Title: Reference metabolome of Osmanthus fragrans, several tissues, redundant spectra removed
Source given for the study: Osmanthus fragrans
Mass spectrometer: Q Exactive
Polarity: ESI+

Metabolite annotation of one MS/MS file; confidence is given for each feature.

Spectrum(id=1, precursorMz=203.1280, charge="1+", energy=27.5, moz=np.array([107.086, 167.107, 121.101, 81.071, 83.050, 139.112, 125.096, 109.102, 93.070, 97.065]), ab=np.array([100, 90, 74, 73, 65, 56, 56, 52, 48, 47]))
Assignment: C10H19O4+; most likely C10H18O4 as [M+H]+. No structure assigned.
Annotated peaks: m/z 81.071 C6H9+ loss of C4H10O4; m/z 83.050 C5H7O+ loss of C5H12O3; m/z 93.070 C7H9+ loss of C3H10O4; m/z 97.065 C6H9O+ loss of C4H10O3; m/z 107.086 C8H11+ loss of C2H8O4; m/z 109.102 C8H13+ loss of C2H6O4; m/z 121.101 C9H13+ loss of CH6O4; m/z 125.096 C8H13O+ loss of C2H6O3; m/z 139.112 C9H15O+ loss of CH2O2 + H2O; m/z 167.107 C10H15O2+ loss of 2 H2O

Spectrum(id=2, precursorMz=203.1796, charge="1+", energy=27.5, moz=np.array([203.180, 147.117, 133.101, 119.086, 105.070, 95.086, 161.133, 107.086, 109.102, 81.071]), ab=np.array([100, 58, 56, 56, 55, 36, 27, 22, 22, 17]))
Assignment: Ion formula C15H23+; adduct and structure open.
Annotated peaks: m/z 81.071 C6H9+ loss of C9H14; m/z 95.086 C7H11+ loss of C8H12; m/z 105.070 C8H9+ loss of C7H14; m/z 107.086 C8H11+ loss of C7H12; m/z 109.102 C8H13+ loss of C7H10; m/z 119.086 C9H11+ loss of C6H12; m/z 133.101 C10H13+ loss of C5H10; m/z 147.117 C11H15+ loss of C4H8; m/z 161.133 C12H17+ loss of C3H6; m/z 203.180 C15H23+ precursor

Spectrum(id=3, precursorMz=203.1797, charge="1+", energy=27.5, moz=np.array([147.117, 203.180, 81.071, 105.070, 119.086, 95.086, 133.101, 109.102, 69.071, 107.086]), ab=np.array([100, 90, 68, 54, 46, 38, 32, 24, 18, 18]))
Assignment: Ion formula C15H23+; adduct and structure open.
Annotated peaks: m/z 69.071 C5H9+ loss of C10H14; m/z 81.071 C6H9+ loss of C9H14; m/z 95.086 C7H11+ loss of C8H12; m/z 105.070 C8H9+ loss of C7H14; m/z 107.086 C8H11+ loss of C7H12; m/z 109.102 C8H13+ loss of C7H10; m/z 119.086 C9H11+ loss of C6H12; m/z 133.101 C10H13+ loss of C5H10; m/z 147.117 C11H15+ loss of C4H8; m/z 203.180 C15H23+ precursor

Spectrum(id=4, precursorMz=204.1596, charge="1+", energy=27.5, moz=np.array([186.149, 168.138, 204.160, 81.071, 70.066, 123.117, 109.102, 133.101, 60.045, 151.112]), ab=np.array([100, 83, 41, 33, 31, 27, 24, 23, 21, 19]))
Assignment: C10H22NO3+; most likely C10H21NO3 as [M+H]+. No structure assigned.
Annotated peaks: m/z 60.045 C2H6NO+ loss of C8H16O2; m/z 70.066 C4H8N+ loss of C6H14O3; m/z 81.071 C6H9+ loss of C4H13NO3; m/z 109.102 C8H13+ loss of C2H9NO3; m/z 123.117 C9H15+ loss of CH7NO3; m/z 133.101 C10H13+ loss of H9NO3; m/z 151.112 C10H15O+ loss of 2 H2O + NH3; m/z 168.138 C10H18NO+ loss of 2 H2O; m/z 186.149 C10H20NO2+ loss of H2O; m/z 204.160 C10H22NO3+ precursor
Possible structures for C10H21NO3 [M+H]+ (probability): NCC(O)CCCCCCCC(=O)O (in silico) (0.07); other (0.93)

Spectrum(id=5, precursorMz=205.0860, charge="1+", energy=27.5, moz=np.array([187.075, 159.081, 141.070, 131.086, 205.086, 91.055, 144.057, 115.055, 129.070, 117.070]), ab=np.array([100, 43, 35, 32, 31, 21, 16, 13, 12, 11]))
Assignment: C12H13O3+; most likely C12H12O3 as [M+H]+. No structure assigned.
Annotated peaks: m/z 91.055 C7H7+ loss of C5H6O3; m/z 115.055 C9H7+ loss of C3H6O3; m/z 117.070 C9H9+ loss of C3H4O3; m/z 129.070 C10H9+ loss of C2H4O3; m/z 131.086 C10H11+ loss of C2H2O3; m/z 141.070 C11H9+ loss of CH2O2 + H2O; m/z 144.057 C10H8O+•; m/z 159.081 C11H11O+ loss of CH2O2; m/z 187.075 C12H11O2+ loss of H2O; m/z 205.086 C12H13O3+ precursor
Possible structures for C12H12O3 [M+H]+ (probability): 3-butylidene-7-hydroxyphthalide, CCCC=C1OC(=O)c2c(O)cccc21 (0.07); 3-butylidene-4-hydroxy-2-benzofuran-1-one, CCCC=C1OC(=O)c2cccc(O)c21 (0.05); other (0.88)

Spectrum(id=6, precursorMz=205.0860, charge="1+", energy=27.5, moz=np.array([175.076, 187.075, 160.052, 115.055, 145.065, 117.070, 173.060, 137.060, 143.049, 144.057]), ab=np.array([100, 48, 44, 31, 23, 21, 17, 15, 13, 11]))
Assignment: Ion formula C12H13O3+; adduct and structure open.
Annotated peaks: m/z 115.055 C9H7+ loss of C3H6O3; m/z 117.070 C9H9+ loss of C3H4O3; m/z 137.060 C8H9O2+ loss of C4H4O; m/z 143.049 C10H7O+ loss of C2H6O2; m/z 144.057 C10H8O+•; m/z 145.065 C10H9O+ loss of C2H4O2; m/z 160.052 C10H8O2+•; m/z 173.060 C11H9O2+ loss of CH4O; m/z 175.076 C11H11O2+ loss of CH2O; m/z 187.075 C12H11O2+ loss of H2O

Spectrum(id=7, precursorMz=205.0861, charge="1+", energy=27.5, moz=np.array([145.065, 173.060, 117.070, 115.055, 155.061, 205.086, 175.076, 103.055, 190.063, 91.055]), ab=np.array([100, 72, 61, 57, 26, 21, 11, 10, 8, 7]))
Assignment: Level 3: related to the [M+H-H2O]+ ion of Sinapyl alcohol, COc1cc(C=CCO)cc(OC)c1O, with +C (+12.0000 Da). Ion formula C12H13O3+. The link is tentative.
Annotated peaks: m/z 91.055 C7H7+ loss of C5H6O3; m/z 103.055 C8H7+ loss of C4H6O3; m/z 115.055 C9H7+ loss of C3H6O3; m/z 117.070 C9H9+ loss of C3H4O3; m/z 145.065 C10H9O+ loss of C2H4O2; m/z 173.060 C11H9O2+ loss of CH4O; m/z 205.086 C12H13O3+ precursor

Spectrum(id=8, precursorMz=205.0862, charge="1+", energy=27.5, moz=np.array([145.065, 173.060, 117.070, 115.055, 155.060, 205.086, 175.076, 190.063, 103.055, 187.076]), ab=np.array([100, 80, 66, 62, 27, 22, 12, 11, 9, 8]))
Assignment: Level 3: related to the [M+H-H2O]+ ion of Sinapyl alcohol, COc1cc(C=CCO)cc(OC)c1O, with +C (+12.0000 Da). That gives C12H13O3+. The scaffold is a hypothesis.
Annotated peaks: m/z 103.055 C8H7+ loss of C4H6O3; m/z 115.055 C9H7+ loss of C3H6O3; m/z 117.070 C9H9+ loss of C3H4O3; m/z 145.065 C10H9O+ loss of C2H4O2; m/z 173.060 C11H9O2+ loss of CH4O; m/z 205.086 C12H13O3+ precursor

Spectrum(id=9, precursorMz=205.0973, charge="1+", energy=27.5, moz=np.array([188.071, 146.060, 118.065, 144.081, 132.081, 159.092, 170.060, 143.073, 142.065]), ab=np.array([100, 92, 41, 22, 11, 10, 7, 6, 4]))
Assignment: [M+H]+ of Tryptophan (C11H12N2O2); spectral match. NC(Cc1c[nH]c2ccccc12)C(=O)O. (Organoheterocyclic compounds / Indoles and derivatives).
Annotated peaks: m/z 118.065 C8H8N+ (*c1c[nH]c2ccccc12); m/z 132.081 C9H10N+ (*Cc1c[nH]c2ccccc12); m/z 142.065 C10H8N+ loss of CH5NO2; m/z 144.081 C10H10N+ loss of CH3NO2; m/z 146.060 C9H8NO+ loss of C2H5NO; m/z 159.092 C10H11N2+ tryptophan immonium; m/z 170.060 C11H8NO+ loss of H2O + NH3; m/z 188.071 C11H10NO2+ loss of NH3

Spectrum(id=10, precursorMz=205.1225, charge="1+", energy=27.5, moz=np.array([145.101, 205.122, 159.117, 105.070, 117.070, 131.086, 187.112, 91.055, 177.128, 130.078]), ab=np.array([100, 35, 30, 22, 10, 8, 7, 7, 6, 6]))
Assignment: Ion formula C13H17O2+; adduct and structure open.
Annotated peaks: m/z 91.055 C7H7+ loss of C6H10O2; m/z 105.070 C8H9+ loss of C5H8O2; m/z 117.070 C9H9+ loss of C4H8O2; m/z 131.086 C10H11+ loss of C3H6O2; m/z 145.101 C11H13+ loss of C2H4O2; m/z 159.117 C12H15+ loss of CH2O2; m/z 177.128 C12H17O+ loss of CO; m/z 187.112 C13H15O+ loss of H2O; m/z 205.122 C13H17O2+ precursor

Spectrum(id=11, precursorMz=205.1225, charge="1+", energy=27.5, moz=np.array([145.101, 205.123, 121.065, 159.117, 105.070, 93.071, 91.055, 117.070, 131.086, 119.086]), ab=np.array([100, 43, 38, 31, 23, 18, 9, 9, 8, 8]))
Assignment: Ion formula C13H17O2+; adduct and structure open.
Annotated peaks: m/z 91.055 C7H7+ loss of C6H10O2; m/z 93.071 C7H9+ loss of C6H8O2; m/z 105.070 C8H9+ loss of C5H8O2; m/z 117.070 C9H9+ loss of C4H8O2; m/z 119.086 C9H11+ loss of C4H6O2; m/z 121.065 C8H9O+ loss of C5H8O; m/z 131.086 C10H11+ loss of C3H6O2; m/z 145.101 C11H13+ loss of C2H4O2; m/z 159.117 C12H15+ loss of CH2O2; m/z 205.123 C13H17O2+ precursor

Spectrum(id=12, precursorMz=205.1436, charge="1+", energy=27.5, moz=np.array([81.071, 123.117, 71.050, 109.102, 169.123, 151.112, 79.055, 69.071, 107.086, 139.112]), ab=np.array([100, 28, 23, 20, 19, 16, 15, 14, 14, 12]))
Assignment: C10H21O4+; most likely C10H20O4 as [M+H]+. No structure assigned.
Annotated peaks: m/z 69.071 C5H9+ loss of C5H12O4; m/z 71.050 C4H7O+ loss of C6H14O3; m/z 79.055 C6H7+ loss of C4H14O4; m/z 81.071 C6H9+ loss of C4H12O4; m/z 107.086 C8H11+ loss of C2H10O4; m/z 109.102 C8H13+ loss of C2H8O4; m/z 123.117 C9H15+ loss of CH6O4; m/z 139.112 C9H15O+ loss of CH6O3; m/z 151.112 C10H15O+ loss of 3 H2O; m/z 169.123 C10H17O2+ loss of 2 H2O

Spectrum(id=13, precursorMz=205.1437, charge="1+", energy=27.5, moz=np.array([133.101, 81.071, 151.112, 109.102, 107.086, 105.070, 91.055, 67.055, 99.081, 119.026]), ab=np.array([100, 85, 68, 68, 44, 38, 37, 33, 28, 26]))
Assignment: C10H21O4+; most likely C10H20O4 as [M+H]+. No structure assigned.
Annotated peaks: m/z 67.055 C5H7+ loss of C5H14O4; m/z 81.071 C6H9+ loss of C4H12O4; m/z 91.055 C7H7+ loss of C3H14O4; m/z 99.081 C6H11O+ loss of C4H10O3; m/z 105.070 C8H9+ loss of C2H12O4; m/z 107.086 C8H11+ loss of C2H10O4; m/z 109.102 C8H13+ loss of C2H8O4; m/z 133.101 C10H13+ loss of H8O4; m/z 151.112 C10H15O+ loss of 3 H2O

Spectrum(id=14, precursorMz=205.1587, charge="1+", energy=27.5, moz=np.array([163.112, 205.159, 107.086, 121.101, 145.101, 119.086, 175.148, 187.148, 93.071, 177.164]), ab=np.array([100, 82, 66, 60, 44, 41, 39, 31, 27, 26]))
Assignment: Ion formula C14H21O+; adduct and structure open.
Annotated peaks: m/z 93.071 C7H9+ loss of C7H12O; m/z 107.086 C8H11+ loss of C6H10O; m/z 119.086 C9H11+ loss of C5H10O; m/z 121.101 C9H13+ loss of C5H8O; m/z 145.101 C11H13+ loss of C3H8O; m/z 163.112 C11H15O+ loss of C3H6; m/z 175.148 C13H19+ loss of CH2O; m/z 177.164 C13H21+ loss of CO; m/z 187.148 C14H19+ loss of H2O; m/z 205.159 C14H21O+ precursor

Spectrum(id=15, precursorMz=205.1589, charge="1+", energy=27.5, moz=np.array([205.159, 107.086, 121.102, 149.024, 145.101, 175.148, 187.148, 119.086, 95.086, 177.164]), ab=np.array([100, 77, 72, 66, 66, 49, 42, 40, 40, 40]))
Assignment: Ion formula C14H21O+; adduct and structure open.
Annotated peaks: m/z 95.086 C7H11+ loss of C7H10O; m/z 107.086 C8H11+ loss of C6H10O; m/z 119.086 C9H11+ loss of C5H10O; m/z 121.102 C9H13+ loss of C5H8O; m/z 145.101 C11H13+ loss of C3H8O; m/z 175.148 C13H19+ loss of CH2O; m/z 177.164 C13H21+ loss of CO; m/z 187.148 C14H19+ loss of H2O; m/z 205.159 C14H21O+ precursor

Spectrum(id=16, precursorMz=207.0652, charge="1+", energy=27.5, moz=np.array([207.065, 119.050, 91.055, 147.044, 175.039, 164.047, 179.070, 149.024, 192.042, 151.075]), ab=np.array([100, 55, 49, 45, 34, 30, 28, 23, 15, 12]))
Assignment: Ion formula C11H11O4+; adduct and structure open. Likely class: Cinnamic acids and derivatives.
Annotated peaks: m/z 91.055 C7H7+ loss of C4H4O4; m/z 119.050 C8H7O+ loss of C3H4O3; m/z 147.044 C9H7O2+ loss of C2H4O2; m/z 149.024 C8H5O3+ loss of C3H6O; m/z 151.075 C9H11O2+ loss of C2O2; m/z 164.047 C9H8O3+•; m/z 175.039 C10H7O3+ loss of CH4O; m/z 179.070 C10H11O3+ loss of CO; m/z 192.042 C10H8O4+•; m/z 207.065 C11H11O4+ precursor

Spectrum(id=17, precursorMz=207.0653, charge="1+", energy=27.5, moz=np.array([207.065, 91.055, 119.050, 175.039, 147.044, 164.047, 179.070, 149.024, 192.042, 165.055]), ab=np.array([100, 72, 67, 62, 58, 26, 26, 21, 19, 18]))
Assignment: Ion formula C11H11O4+; adduct and structure open. Likely class: Cinnamic acids and derivatives.
Annotated peaks: m/z 91.055 C7H7+ loss of C4H4O4; m/z 119.050 C8H7O+ loss of C3H4O3; m/z 147.044 C9H7O2+ loss of C2H4O2; m/z 149.024 C8H5O3+ loss of C3H6O; m/z 164.047 C9H8O3+•; m/z 165.055 C9H9O3+ loss of C2H2O; m/z 175.039 C10H7O3+ loss of CH4O; m/z 179.070 C10H11O3+ loss of CO; m/z 192.042 C10H8O4+•; m/z 207.065 C11H11O4+ precursor

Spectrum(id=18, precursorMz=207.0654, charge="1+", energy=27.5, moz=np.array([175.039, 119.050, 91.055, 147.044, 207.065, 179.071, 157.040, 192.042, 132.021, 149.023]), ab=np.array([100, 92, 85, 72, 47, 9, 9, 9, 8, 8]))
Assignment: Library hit: Sinapic acid; C11H12O5; [M+H-H2O]+; COc1cc(C=CC(=O)O)cc(OC)c1O. (Phenylpropanoids and polyketides > Cinnamic acids and derivatives).
Annotated peaks: m/z 91.055 C7H7+ benzyl/tropylium; m/z 119.050 C8H7O+ loss of C3H4O3; m/z 147.044 C9H7O2+ coumaroyl acylium; m/z 149.023 C8H5O3+ loss of C3H6O; m/z 175.039 C10H7O3+ loss of CH4O; m/z 179.071 C10H11O3+ loss of CO; m/z 207.065 C11H11O4+ precursor

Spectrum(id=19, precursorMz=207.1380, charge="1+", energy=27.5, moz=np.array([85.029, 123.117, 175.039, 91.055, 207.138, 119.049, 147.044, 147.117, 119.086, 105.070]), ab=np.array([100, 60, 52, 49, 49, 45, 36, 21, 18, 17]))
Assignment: Ion formula C13H19O2+; adduct and structure open.
Annotated peaks: m/z 85.029 C4H5O2+ loss of C9H14; m/z 91.055 C7H7+ loss of C6H12O2; m/z 105.070 C8H9+ loss of C5H10O2; m/z 119.049 C8H7O+ loss of C5H12O; m/z 119.086 C9H11+ loss of C4H8O2; m/z 123.117 C9H15+ loss of C4H4O2; m/z 147.117 C11H15+ loss of C2H4O2; m/z 207.138 C13H19O2+ precursor

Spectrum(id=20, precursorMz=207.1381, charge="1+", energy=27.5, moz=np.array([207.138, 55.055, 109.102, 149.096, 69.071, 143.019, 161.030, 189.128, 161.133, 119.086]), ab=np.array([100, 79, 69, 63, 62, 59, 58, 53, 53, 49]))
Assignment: Ion formula C13H19O2+; adduct and structure open.
Annotated peaks: m/z 55.055 C4H7+ loss of C9H12O2; m/z 69.071 C5H9+ loss of C8H10O2; m/z 109.102 C8H13+ loss of C5H6O2; m/z 119.086 C9H11+ loss of C4H8O2; m/z 149.096 C10H13O+ loss of C3H6O; m/z 161.133 C12H17+ loss of CH2O2; m/z 189.128 C13H17O+ loss of H2O; m/z 207.138 C13H19O2+ precursor

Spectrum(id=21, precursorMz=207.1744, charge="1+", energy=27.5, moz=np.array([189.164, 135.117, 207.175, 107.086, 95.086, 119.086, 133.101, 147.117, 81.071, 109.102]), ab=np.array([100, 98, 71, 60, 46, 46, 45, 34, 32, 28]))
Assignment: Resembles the [M+H]+ spectrum of b-Caryophyllene oxide (C=C1CCC2OC2(C)CCC2C1CC2(C)C, m/z 221.1900); the precursor differs by -CH2. Likely C14H22O, observed as [M+H]+. Likely change: one CH2 fewer (demethylated form or lower homolog). The formula is firmer than the structure.
Annotated peaks: m/z 81.071 C6H9+ loss of C8H14O; m/z 95.086 C7H11+ loss of C7H12O; m/z 107.086 C8H11+ loss of C6H12O; m/z 109.102 C8H13+ loss of C6H10O; m/z 119.086 C9H11+ loss of C5H12O; m/z 133.101 C10H13+ loss of C4H10O; m/z 135.117 C10H15+ loss of C4H8O; m/z 147.117 C11H15+ loss of C3H8O; m/z 189.164 C14H21+ loss of H2O; m/z 207.175 C14H23O+ precursor

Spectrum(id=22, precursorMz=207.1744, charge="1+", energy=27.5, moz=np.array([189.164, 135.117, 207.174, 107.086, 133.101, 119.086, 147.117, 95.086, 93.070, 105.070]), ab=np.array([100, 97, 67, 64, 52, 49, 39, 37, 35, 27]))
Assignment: Ion formula C14H23O+; adduct and structure open.
Annotated peaks: m/z 93.070 C7H9+ loss of C7H14O; m/z 95.086 C7H11+ loss of C7H12O; m/z 105.070 C8H9+ loss of C6H14O; m/z 107.086 C8H11+ loss of C6H12O; m/z 119.086 C9H11+ loss of C5H12O; m/z 133.101 C10H13+ loss of C4H10O; m/z 135.117 C10H15+ loss of C4H8O; m/z 147.117 C11H15+ loss of C3H8O; m/z 189.164 C14H21+ loss of H2O; m/z 207.174 C14H23O+ precursor

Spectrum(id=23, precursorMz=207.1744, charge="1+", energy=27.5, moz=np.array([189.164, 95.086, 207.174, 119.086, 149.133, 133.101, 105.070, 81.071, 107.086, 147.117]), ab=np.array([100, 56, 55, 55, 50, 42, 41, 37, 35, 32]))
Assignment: Ion formula C14H23O+; adduct and structure open.
Annotated peaks: m/z 81.071 C6H9+ loss of C8H14O; m/z 95.086 C7H11+ loss of C7H12O; m/z 105.070 C8H9+ loss of C6H14O; m/z 107.086 C8H11+ loss of C6H12O; m/z 119.086 C9H11+ loss of C5H12O; m/z 133.101 C10H13+ loss of C4H10O; m/z 147.117 C11H15+ loss of C3H8O; m/z 149.133 C11H17+ loss of C3H6O; m/z 189.164 C14H21+ loss of H2O; m/z 207.174 C14H23O+ precursor

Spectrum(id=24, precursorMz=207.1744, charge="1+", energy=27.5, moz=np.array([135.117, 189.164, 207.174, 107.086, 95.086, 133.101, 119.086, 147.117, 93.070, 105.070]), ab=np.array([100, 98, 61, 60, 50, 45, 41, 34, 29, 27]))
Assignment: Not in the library, but it fragments like b-Caryophyllene oxide (C=C1CCC2OC2(C)CCC2C1CC2(C)C) offset by -14.0157 = -CH2. Formula C14H22O, [M+H]+. Probably one CH2 fewer (demethylated form or lower homolog); the site is not known. The formula is firmer than the structure.
Annotated peaks: m/z 93.070 C7H9+ loss of C7H14O; m/z 95.086 C7H11+ loss of C7H12O; m/z 105.070 C8H9+ loss of C6H14O; m/z 107.086 C8H11+ loss of C6H12O; m/z 119.086 C9H11+ loss of C5H12O; m/z 133.101 C10H13+ loss of C4H10O; m/z 135.117 C10H15+ loss of C4H8O; m/z 147.117 C11H15+ loss of C3H8O; m/z 189.164 C14H21+ loss of H2O; m/z 207.174 C14H23O+ precursor

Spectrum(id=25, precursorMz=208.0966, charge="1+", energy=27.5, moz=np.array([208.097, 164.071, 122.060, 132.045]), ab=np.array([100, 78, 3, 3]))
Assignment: Ion formula C11H14NO3+; adduct and structure open.
Annotated peaks: m/z 164.071 C9H10NO2+ loss of C2H4O; m/z 208.097 C11H14NO3+ precursor

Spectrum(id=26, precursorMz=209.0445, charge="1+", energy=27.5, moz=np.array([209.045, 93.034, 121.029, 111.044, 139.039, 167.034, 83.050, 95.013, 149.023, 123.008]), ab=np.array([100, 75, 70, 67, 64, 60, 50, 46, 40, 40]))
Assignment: Ion formula C10H9O5+; adduct and structure open.
Annotated peaks: m/z 93.034 C6H5O+ loss of C4H4O4; m/z 95.013 C5H3O2+ loss of C5H6O3; m/z 111.044 C6H7O2+ loss of C4H2O3; m/z 121.029 C7H5O2+ loss of C3H4O3; m/z 139.039 C7H7O3+ loss of C3H2O2; m/z 149.023 C8H5O3+ loss of C2H4O2; m/z 167.034 C8H7O4+ loss of C2H2O; m/z 209.045 C10H9O5+ precursor

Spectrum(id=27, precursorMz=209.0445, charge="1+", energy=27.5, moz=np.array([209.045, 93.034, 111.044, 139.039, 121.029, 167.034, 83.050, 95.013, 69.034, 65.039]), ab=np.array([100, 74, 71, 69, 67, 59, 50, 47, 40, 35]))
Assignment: Ion formula C10H9O5+; adduct and structure open.
Annotated peaks: m/z 65.039 C5H5+ loss of C5H4O5; m/z 69.034 C4H5O+ loss of C6H4O4; m/z 93.034 C6H5O+ loss of C4H4O4; m/z 95.013 C5H3O2+ loss of C5H6O3; m/z 111.044 C6H7O2+ loss of C4H2O3; m/z 121.029 C7H5O2+ loss of C3H4O3; m/z 139.039 C7H7O3+ loss of C3H2O2; m/z 167.034 C8H7O4+ loss of C2H2O; m/z 209.045 C10H9O5+ precursor

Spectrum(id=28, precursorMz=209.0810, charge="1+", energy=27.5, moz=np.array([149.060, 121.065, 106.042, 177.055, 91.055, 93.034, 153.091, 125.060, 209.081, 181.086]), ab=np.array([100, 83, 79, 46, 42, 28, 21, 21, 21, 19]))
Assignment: Ion formula C11H13O4+; adduct and structure open.
Annotated peaks: m/z 91.055 C7H7+ loss of C4H6O4; m/z 93.034 C6H5O+ loss of C5H8O3; m/z 106.042 C7H6O+•; m/z 121.065 C8H9O+ loss of C3H4O3; m/z 125.060 C7H9O2+ loss of C4H4O2; m/z 149.060 C9H9O2+ loss of C2H4O2; m/z 153.091 C9H13O2+ loss of C2O2; m/z 177.055 C10H9O3+ loss of CH4O; m/z 181.086 C10H13O3+ loss of CO; m/z 209.081 C11H13O4+ precursor

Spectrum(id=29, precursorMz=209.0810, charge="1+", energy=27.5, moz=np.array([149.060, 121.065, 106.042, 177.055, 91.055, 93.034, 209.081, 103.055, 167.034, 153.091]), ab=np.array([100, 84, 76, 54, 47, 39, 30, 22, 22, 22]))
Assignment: Ion formula C11H13O4+; adduct and structure open.
Annotated peaks: m/z 91.055 C7H7+ loss of C4H6O4; m/z 93.034 C6H5O+ loss of C5H8O3; m/z 103.055 C8H7+ loss of C3H6O4; m/z 106.042 C7H6O+•; m/z 121.065 C8H9O+ loss of C3H4O3; m/z 149.060 C9H9O2+ loss of C2H4O2; m/z 153.091 C9H13O2+ loss of C2O2; m/z 167.034 C8H7O4+ loss of C3H6; m/z 177.055 C10H9O3+ loss of CH4O; m/z 209.081 C11H13O4+ precursor

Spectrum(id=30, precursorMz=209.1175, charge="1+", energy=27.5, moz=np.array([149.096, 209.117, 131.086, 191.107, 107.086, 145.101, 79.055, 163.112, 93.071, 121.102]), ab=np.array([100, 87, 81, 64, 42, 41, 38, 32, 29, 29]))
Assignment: Ion formula C12H17O3+; adduct and structure open.
Annotated peaks: m/z 79.055 C6H7+ loss of C6H10O3; m/z 93.071 C7H9+ loss of C5H8O3; m/z 107.086 C8H11+ loss of C4H6O3; m/z 121.102 C9H13+ loss of C3H4O3; m/z 131.086 C10H11+ loss of C2H6O3; m/z 145.101 C11H13+ loss of CH2O2 + H2O; m/z 149.096 C10H13O+ loss of C2H4O2; m/z 163.112 C11H15O+ loss of CH2O2; m/z 191.107 C12H15O2+ loss of H2O; m/z 209.117 C12H17O3+ precursor
